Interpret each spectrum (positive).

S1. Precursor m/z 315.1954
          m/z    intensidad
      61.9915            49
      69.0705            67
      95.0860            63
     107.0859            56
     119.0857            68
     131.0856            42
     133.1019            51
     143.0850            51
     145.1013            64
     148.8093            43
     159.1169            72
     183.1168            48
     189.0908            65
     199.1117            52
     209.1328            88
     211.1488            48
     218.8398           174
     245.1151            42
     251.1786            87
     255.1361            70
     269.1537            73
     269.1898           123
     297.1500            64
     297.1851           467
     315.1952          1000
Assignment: The ion is C20H27O3+. Estimated probability 1.00. Observed at 8.9 min.

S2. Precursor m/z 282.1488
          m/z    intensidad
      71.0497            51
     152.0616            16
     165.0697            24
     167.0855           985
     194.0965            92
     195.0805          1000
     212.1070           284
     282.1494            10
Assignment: Peaks explained: 212.1070 C14H14NO+, 195.0805 C14H11O+, 167.0855 C13H11+. Ion C18H20NO2+, likely [M+H]+ of C18H19NO2; structure open. Estimated probability 0.97. Observed at 8.5 min.
Structure candidates for C18H19NO2 [M+H]+, most likely first: CCCC(=O)NC(C(=O)c1ccccc1)c1ccccc1 (in silico) (0.07) | 2-methyl-N-(2-oxo-1,2-diphenylethyl)propanamide, CC(C)C(=O)NC(C(=O)c1ccccc1)c1ccccc1 (0.05) | something else (0.88)

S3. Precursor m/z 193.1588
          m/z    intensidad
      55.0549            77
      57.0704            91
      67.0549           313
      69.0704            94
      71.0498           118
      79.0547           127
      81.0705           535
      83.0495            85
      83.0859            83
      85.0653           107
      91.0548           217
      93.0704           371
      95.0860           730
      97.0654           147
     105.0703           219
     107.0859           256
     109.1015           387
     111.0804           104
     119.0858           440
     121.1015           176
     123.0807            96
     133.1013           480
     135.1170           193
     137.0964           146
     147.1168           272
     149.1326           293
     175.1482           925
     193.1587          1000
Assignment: Assigned ions: 175.1482 C13H19+, 95.0860 C7H11+. Level 3: related to the [M+H-2H2O]+ ion of 12-Hydroxy lauric acid, O=C(O)CCCCCCCCCCCO, with +C (+12.0000 Da). Ion formula C13H21O+. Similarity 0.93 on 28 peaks. Observed at 8.7 min.

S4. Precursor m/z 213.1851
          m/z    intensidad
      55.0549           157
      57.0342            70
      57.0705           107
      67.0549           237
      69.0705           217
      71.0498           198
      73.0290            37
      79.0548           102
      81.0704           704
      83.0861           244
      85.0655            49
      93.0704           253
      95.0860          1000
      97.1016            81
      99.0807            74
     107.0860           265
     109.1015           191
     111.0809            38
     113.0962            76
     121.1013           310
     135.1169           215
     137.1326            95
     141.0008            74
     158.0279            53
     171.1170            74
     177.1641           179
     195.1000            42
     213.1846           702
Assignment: Ion C13H25O2+, likely [M+H]+ of C13H24O2; structure open. Estimated probability 0.91. Observed at 9.0 min.

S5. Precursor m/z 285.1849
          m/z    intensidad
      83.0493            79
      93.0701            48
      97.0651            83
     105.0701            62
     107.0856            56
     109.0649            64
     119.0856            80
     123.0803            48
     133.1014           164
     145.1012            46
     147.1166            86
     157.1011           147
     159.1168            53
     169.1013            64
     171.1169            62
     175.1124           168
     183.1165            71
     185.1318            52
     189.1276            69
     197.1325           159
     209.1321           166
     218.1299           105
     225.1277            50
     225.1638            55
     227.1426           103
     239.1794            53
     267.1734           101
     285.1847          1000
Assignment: Assigned ions: 197.1325 C15H17+, 175.1124 C12H15O+, 157.1011 C12H13+, 133.1014 C10H13+. The ion is C19H25O2+. Estimated probability 1.00. Observed at 8.4 min.
Structure candidates, most likely first: Androsta-4,6-diene-3,17-dione, CC12CCC3C(C=CC4=CC(=O)CCC43C)C1CCC2=O as [M+H]+ (0.25) | 6beta-hydroxyandrost-4-ene-3,17-dione, CC12CCC3C(CC(O)C4=CC(=O)CCC43C)C1CCC2=O as [M+H-H2O]+ (0.04) | CC12CCC3C4(C)CCC(=O)C=C4CCC3(O)C1CCC2=O as [M+H-H2O]+ (0.03) | something else (0.68)

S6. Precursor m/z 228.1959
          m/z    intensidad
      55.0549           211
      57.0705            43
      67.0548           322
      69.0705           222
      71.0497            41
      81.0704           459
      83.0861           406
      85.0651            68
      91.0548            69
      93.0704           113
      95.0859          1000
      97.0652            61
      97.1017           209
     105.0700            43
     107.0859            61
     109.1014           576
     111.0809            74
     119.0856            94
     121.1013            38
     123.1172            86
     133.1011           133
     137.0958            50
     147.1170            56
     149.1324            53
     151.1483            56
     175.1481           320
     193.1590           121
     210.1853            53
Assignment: Main product ions: 109.1014 C8H13+, 95.0859 C7H11+, 81.0704 C6H9+. The ion is C13H26NO2+. Likely class: Fatty Acyls. Estimated probability 1.00. Observed at 8.7 min.

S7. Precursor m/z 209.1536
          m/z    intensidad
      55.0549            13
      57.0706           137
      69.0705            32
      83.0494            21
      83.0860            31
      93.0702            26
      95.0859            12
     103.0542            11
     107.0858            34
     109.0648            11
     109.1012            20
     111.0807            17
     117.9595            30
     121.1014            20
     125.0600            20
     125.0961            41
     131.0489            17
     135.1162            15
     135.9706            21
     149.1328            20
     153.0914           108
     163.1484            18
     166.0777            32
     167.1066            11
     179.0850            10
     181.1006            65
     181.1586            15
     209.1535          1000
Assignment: Peaks explained: 153.0914 C9H13O2+, 125.0961 C8H13O+, 107.0858 C8H11+, 83.0860 C6H11+, 69.0705 C5H9+, 57.0706 C4H9+. The ion is C13H21O2+. Estimated probability 1.00. Observed at 9.0 min.

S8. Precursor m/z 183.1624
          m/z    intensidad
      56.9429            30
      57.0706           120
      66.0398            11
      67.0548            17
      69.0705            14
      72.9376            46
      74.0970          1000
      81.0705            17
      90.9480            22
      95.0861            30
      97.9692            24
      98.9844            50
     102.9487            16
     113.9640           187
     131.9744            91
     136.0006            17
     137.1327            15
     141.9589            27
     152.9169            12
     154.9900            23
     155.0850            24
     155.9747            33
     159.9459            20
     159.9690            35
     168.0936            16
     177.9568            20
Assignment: No annotation. Observed at 8.6 min.

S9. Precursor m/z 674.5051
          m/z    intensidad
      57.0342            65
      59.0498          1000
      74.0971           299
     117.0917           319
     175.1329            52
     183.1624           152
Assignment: Main product ions: 175.1329 C9H19O3+, 117.0917 C6H13O2+, 59.0498 C3H7O+, 57.0342 C3H5O+. The ion is C33H72NO12+. Estimated probability 0.97. Observed at 8.9 min.

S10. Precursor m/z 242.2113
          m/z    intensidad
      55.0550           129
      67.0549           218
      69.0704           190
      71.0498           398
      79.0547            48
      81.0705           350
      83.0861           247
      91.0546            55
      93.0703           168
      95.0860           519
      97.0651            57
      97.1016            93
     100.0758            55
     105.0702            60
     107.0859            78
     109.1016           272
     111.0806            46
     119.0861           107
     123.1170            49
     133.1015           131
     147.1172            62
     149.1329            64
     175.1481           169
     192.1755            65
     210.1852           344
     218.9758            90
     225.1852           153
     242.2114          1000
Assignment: The ion is C14H28NO2+. Estimated probability 1.00. Observed at 8.7 min.

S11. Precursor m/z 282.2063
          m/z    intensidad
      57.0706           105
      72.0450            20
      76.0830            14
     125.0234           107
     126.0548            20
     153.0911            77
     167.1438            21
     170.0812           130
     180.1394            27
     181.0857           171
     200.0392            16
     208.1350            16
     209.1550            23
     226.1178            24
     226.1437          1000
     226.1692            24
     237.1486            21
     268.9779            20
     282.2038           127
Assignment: Fragments: 226.1437 C12H20NO3+, 181.0857 C10H13O3+, 170.0812 C8H12NO3+. Ion C16H28NO3+, likely [M+H]+ of C16H27NO3; structure open. Estimated probability 0.97. Observed at 8.4 min.

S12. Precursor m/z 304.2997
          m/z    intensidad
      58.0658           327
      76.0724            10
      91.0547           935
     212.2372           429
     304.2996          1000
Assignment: Benzododecinium, CCCCCCCCCCCC[N+](C)(C)Cc1ccccc1 or a close isomer (C21H38N, [M]+). Likely class: Benzene and substituted derivatives. Estimated probability 0.97. Observed at 8.8 min.
Structure candidates for C21H38N [M]+, most likely first: Benzododecinium, CCCCCCCCCCCC[N+](C)(C)Cc1ccccc1 (0.97) | something else (0.03)

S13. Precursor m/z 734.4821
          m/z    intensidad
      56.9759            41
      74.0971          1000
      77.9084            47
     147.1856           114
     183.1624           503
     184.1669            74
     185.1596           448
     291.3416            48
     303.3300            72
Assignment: Not annotated. Observed at 8.6 min.

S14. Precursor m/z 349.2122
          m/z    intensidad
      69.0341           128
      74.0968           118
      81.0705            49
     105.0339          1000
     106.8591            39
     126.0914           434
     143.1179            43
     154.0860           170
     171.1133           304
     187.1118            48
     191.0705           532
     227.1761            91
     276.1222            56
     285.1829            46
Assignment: Ion C19H29N2O4+, likely [M+H]+ of C19H28N2O4; structure open. Estimated probability 0.96. Observed at 8.9 min.

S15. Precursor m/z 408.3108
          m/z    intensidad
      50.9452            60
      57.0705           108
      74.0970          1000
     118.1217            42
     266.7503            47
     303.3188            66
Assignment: Assigned ions: 74.0970 C4H12N+, 57.0705 C4H9+. The ion is C24H42NO4+. Estimated probability 0.97. Observed at 9.1 min.

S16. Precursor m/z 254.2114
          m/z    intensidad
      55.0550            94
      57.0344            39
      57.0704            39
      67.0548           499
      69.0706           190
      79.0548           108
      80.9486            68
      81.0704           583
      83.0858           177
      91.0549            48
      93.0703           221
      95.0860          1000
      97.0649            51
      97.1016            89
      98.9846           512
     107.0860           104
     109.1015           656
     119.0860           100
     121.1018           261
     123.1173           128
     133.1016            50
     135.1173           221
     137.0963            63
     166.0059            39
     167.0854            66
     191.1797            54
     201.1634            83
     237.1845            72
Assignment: The ion is C15H28NO2+. Estimated probability 1.00. Observed at 8.7 min.

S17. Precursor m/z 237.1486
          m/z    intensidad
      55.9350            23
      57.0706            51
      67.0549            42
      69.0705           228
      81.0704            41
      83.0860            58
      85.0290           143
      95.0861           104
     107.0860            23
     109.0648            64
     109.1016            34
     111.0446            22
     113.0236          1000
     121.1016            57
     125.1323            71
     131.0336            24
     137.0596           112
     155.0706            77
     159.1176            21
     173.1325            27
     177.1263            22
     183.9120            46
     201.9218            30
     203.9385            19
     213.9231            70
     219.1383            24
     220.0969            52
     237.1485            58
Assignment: Main product ions: 113.0236 C5H5O3+, 85.0290 C4H5O2+, 69.0705 C5H9+. The ion is C14H21O3+. Estimated probability 0.99. Observed at 8.7 min.

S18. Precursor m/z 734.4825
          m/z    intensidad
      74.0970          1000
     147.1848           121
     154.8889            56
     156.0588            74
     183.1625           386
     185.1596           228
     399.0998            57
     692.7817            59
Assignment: Not annotated. Observed at 9.0 min.

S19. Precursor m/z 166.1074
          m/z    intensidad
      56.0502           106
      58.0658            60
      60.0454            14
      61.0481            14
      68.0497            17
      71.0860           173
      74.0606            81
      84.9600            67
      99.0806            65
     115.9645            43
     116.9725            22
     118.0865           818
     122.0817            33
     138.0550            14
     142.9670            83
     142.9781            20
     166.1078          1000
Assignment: The ion is C6H16NO4+. Estimated probability 0.93. Observed at 8.4 min.
Structure candidates for C6H15NO4 [M+H]+, most likely first: 2-hydroxy-N,N-bis(2-hydroxyethyl)ethanamine oxide, [O-][N+](CCO)(CCO)CCO (0.48) | something else (0.52)

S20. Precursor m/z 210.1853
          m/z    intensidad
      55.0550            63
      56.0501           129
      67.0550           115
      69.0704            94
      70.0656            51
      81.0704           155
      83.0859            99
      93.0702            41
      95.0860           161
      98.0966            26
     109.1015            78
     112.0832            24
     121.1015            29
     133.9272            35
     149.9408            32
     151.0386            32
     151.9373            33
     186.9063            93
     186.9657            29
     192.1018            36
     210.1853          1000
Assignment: The ion is C13H24NO+. Estimated probability 0.99. Observed at 8.4 min.

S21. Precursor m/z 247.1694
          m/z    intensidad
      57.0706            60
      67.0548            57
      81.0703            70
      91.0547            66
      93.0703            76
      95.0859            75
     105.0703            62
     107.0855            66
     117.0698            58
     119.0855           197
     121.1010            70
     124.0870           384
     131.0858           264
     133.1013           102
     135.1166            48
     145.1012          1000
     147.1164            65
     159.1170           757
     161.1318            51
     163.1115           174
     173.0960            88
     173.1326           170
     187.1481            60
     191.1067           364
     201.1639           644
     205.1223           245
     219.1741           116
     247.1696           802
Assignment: Main product ions: 201.1639 C15H21+, 191.1067 C12H15O2+, 159.1170 C12H15+, 145.1012 C11H13+. The ion is C16H23O2+. Estimated probability 1.00. Observed at 8.9 min.

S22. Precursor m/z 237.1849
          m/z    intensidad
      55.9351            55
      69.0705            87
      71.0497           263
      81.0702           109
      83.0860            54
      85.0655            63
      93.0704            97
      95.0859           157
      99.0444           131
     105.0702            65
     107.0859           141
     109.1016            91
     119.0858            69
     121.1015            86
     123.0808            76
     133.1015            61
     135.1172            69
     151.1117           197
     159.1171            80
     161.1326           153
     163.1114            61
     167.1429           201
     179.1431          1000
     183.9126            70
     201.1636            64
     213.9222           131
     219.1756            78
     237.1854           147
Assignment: Fragments: 179.1431 C12H19O+, 167.1429 C11H19O+, 71.0497 C4H7O+. Ion C15H25O2+, likely [M+H]+ of C15H24O2; structure open. Estimated probability 0.94. Observed at 8.8 min.

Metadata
Source given for the study: environmental samples
Acquired on: Q Exactive HF
Preparation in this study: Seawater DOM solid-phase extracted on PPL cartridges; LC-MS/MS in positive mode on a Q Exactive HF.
Sample: material: seawater dissolved organic matter; setting: incubation experiment E2; extract: PPL solid-phase extraction; method: LC-MS/MS positive mode, Q Exactive HF
Title: LC-MS/MS based non-targeted metabolomics from PPL solid-phase-extracted DOM from EXPORTS
Tags: DOM, LC-MS/MS
Repository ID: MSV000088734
